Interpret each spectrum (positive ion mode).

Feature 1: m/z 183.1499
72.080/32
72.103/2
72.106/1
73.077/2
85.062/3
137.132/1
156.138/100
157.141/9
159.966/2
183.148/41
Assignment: Assigned ions: 156.138 C9H18NO+, 72.080 C4H10N+. Ion C10H19N2O+, likely [M+H]+ of C10H18N2O; structure open. Retention 1.4 min.

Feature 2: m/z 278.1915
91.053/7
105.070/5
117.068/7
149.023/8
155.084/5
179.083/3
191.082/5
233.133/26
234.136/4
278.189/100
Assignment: Fragment formulas: 233.133 C18H17+, 155.084 C12H11+, 117.068 C9H9+, 105.070 C8H9+, 91.053 C7H7+. The ion is C20H24N+. Retention 1.4 min.

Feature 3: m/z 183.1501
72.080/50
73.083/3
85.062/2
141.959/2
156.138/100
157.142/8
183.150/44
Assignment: Assigned ions: 156.138 C9H18NO+, 72.080 C4H10N+. Ion C10H19N2O+, likely [M+H]+ of C10H18N2O; structure open. Retention 1.4 min.

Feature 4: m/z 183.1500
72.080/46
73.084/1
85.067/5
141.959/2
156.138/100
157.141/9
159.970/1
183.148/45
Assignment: Fragments: 156.138 C9H18NO+, 72.080 C4H10N+. Ion C10H19N2O+, likely [M+H]+ of C10H18N2O; structure open. Retention 1.4 min.

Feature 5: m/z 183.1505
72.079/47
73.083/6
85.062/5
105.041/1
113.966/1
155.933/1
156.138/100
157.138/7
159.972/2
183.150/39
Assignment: Peaks explained: 156.138 C9H18NO+, 72.079 C4H10N+. Ion C10H19N2O+, likely [M+H]+ of C10H18N2O; structure open. Retention 1.5 min.

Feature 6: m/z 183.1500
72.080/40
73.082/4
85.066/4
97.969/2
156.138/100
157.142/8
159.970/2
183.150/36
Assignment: Assigned ions: 156.138 C9H18NO+, 72.080 C4H10N+. Ion C10H19N2O+, likely [M+H]+ of C10H18N2O; structure open. Retention 1.5 min.

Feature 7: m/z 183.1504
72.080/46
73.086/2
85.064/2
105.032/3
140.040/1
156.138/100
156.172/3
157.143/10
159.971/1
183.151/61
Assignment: Main product ions: 156.138 C9H18NO+, 72.080 C4H10N+. Ion C10H19N2O+, likely [M+H]+ of C10H18N2O; structure open. Retention 1.5 min.

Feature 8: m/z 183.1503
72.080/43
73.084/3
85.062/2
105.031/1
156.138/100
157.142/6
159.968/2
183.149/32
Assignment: Peaks explained: 156.138 C9H18NO+, 72.080 C4H10N+. Ion C10H19N2O+, likely [M+H]+ of C10H18N2O; structure open. Retention 1.5 min.

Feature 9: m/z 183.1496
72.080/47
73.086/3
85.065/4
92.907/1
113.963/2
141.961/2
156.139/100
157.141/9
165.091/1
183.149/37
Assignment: Main product ions: 156.139 C9H18NO+, 72.080 C4H10N+. Ion C10H19N2O+, likely [M+H]+ of C10H18N2O; structure open. Retention 1.5 min.

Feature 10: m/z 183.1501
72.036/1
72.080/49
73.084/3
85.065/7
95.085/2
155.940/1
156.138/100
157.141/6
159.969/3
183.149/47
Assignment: Fragments: 156.138 C9H18NO+, 85.065 C5H9O+, 72.080 C4H10N+. Ion C10H19N2O+, likely [M+H]+ of C10H18N2O; structure open. Retention 1.5 min.

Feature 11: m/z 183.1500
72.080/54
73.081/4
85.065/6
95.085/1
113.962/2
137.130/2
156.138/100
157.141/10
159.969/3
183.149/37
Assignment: Main product ions: 156.138 C9H18NO+, 72.080 C4H10N+. Ion C10H19N2O+, likely [M+H]+ of C10H18N2O; structure open. Retention 1.5 min.

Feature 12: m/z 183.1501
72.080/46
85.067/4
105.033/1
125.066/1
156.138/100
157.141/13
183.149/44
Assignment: Main product ions: 156.138 C9H18NO+, 72.080 C4H10N+. Ion C10H19N2O+, likely [M+H]+ of C10H18N2O; structure open. Retention 1.5 min.

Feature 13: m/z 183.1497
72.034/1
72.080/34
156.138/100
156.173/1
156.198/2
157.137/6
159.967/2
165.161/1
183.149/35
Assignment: Fragment formulas: 156.138 C9H18NO+, 72.080 C4H10N+. Ion C10H19N2O+, likely [M+H]+ of C10H18N2O; structure open. Retention 1.7 min.

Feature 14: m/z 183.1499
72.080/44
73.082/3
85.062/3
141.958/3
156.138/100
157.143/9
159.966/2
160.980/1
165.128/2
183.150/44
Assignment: Fragment formulas: 156.138 C9H18NO+, 72.080 C4H10N+. Ion C10H19N2O+, likely [M+H]+ of C10H18N2O; structure open. Retention 1.7 min.

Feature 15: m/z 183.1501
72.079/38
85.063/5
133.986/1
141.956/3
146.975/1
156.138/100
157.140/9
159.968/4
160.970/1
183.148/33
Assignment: Ion C10H19N2O+, likely [M+H]+ of C10H18N2O; structure open. Retention 1.7 min.

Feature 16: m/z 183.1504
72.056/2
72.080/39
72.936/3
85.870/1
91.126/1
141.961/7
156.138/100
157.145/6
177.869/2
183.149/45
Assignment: Ion C10H19N2O+, likely [M+H]+ of C10H18N2O; structure open. Retention 1.8 min.

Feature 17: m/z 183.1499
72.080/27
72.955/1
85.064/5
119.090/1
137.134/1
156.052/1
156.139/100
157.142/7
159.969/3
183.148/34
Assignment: Fragments: 156.139 C9H18NO+, 72.080 C4H10N+. Ion C10H19N2O+, likely [M+H]+ of C10H18N2O; structure open. Retention 1.8 min.

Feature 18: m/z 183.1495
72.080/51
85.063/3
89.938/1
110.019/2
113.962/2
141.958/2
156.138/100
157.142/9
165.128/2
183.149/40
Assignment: Peaks explained: 156.138 C9H18NO+, 72.080 C4H10N+. Ion C10H19N2O+, likely [M+H]+ of C10H18N2O; structure open. Retention 1.8 min.

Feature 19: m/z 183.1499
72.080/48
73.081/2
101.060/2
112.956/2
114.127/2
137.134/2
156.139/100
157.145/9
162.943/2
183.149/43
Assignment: Peaks explained: 156.139 C9H18NO+, 72.080 C4H10N+. Ion C10H19N2O+, likely [M+H]+ of C10H18N2O; structure open. Retention 1.8 min.

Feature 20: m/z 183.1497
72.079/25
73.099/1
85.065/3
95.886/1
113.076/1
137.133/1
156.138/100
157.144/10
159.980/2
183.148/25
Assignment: Fragment formulas: 156.138 C9H18NO+, 72.079 C4H10N+. Ion C10H19N2O+, likely [M+H]+ of C10H18N2O; structure open. Retention 1.8 min.

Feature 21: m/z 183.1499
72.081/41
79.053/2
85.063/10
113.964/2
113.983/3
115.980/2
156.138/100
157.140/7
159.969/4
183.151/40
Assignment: Assigned ions: 156.138 C9H18NO+, 85.063 C5H9O+, 72.081 C4H10N+. Ion C10H19N2O+, likely [M+H]+ of C10H18N2O; structure open. Retention 1.8 min.

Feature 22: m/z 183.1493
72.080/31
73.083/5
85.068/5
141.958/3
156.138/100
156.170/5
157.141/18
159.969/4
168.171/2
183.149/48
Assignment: Assigned ions: 156.138 C9H18NO+, 72.080 C4H10N+. Ion C10H19N2O+, likely [M+H]+ of C10H18N2O; structure open. Retention 2.1 min.
Ranked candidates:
- 0.08 N-(1-cyano-2-methylpropyl)-3-methylbutanamide, CC(C)CC(=O)NC(C#N)C(C)C as [M+H]+
- 0.04 Valrocemide, CCCC(CCC)C(=O)NCC(N)=O as [M+H-H2O]+
- 0.04 N-(1-cyano-2-methylpropyl)-2,2-dimethylpropanamide, CC(C)C(C#N)NC(=O)C(C)(C)C as [M+H]+
- 0.84 none of these

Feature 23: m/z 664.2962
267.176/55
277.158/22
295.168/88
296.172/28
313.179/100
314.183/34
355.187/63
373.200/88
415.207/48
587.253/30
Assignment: Fragments: 313.179 C20H25O3+, 295.168 C20H23O2+. The ion is C33H46NO13+. Retention 2.2 min.

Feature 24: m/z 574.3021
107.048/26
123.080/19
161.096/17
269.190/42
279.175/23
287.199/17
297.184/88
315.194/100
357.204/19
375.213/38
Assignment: Ion C31H44NO9+, likely [M+NH4]+ of C31H40O9; structure open. Retention 2.4 min.

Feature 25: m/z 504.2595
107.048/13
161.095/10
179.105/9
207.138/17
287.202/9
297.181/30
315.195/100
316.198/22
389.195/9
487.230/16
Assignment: Peaks explained: 315.195 C20H27O3+, 297.181 C20H25O2+, 207.138 C13H19O2+. Ion C27H38NO8+, likely [M+NH4]+ of C27H34O8; structure open. Retention 2.4 min.

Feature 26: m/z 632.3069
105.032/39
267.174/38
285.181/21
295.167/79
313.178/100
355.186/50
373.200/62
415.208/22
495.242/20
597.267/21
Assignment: Main product ions: 373.200 C22H29O5+, 355.186 C22H27O4+, 313.178 C20H25O3+, 295.167 C20H23O2+, 267.174 C19H23O+, 105.032 C7H5O+. Ion C33H46NO11+, likely [M+NH4]+ of C33H42O11; structure open. Retention 2.4 min.

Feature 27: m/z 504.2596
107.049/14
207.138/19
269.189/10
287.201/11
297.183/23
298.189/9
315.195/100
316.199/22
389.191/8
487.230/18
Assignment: Assigned ions: 315.195 C20H27O3+, 297.183 C20H25O2+, 207.138 C13H19O2+. Ion C27H38NO8+, likely [M+NH4]+ of C27H34O8; structure open. Retention 2.4 min.

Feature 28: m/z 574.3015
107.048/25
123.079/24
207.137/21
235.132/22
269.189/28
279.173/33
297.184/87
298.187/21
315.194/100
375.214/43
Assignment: Fragments: 375.214 C22H31O5+, 315.194 C20H27O3+, 297.184 C20H25O2+, 279.173 C20H23O+, 269.189 C19H25O+, 107.048 C7H7O+. Ion C31H44NO9+, likely [M+NH4]+ of C31H40O9; structure open. Retention 2.4 min.
Ranked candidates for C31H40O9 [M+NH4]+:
- 0.23 CC(=O)OC1CC(O)C(C)=CC2C(OC(=O)c3ccccc3)C(C)CC2(OC(C)=O)C(=O)C(C)=CC(O)C1(C)C
- 0.77 none of these

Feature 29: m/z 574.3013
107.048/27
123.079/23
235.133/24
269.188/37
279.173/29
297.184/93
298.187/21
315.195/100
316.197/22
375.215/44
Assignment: Main product ions: 375.215 C22H31O5+, 315.195 C20H27O3+, 297.184 C20H25O2+. Ion C31H44NO9+, likely [M+NH4]+ of C31H40O9; structure open. Retention 2.4 min.

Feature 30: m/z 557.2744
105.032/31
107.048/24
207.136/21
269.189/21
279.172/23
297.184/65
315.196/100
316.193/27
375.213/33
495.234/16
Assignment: The ion is C31H41O9+. Another ion of the same compound would help confirm this. Retention 2.5 min.

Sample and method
Species: Euphorbia weberbaueri
Acquired on: Maxis II q-TOF
Preparation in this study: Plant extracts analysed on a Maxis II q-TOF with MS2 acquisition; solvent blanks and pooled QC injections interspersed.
Project: Various plant parts
MassIVE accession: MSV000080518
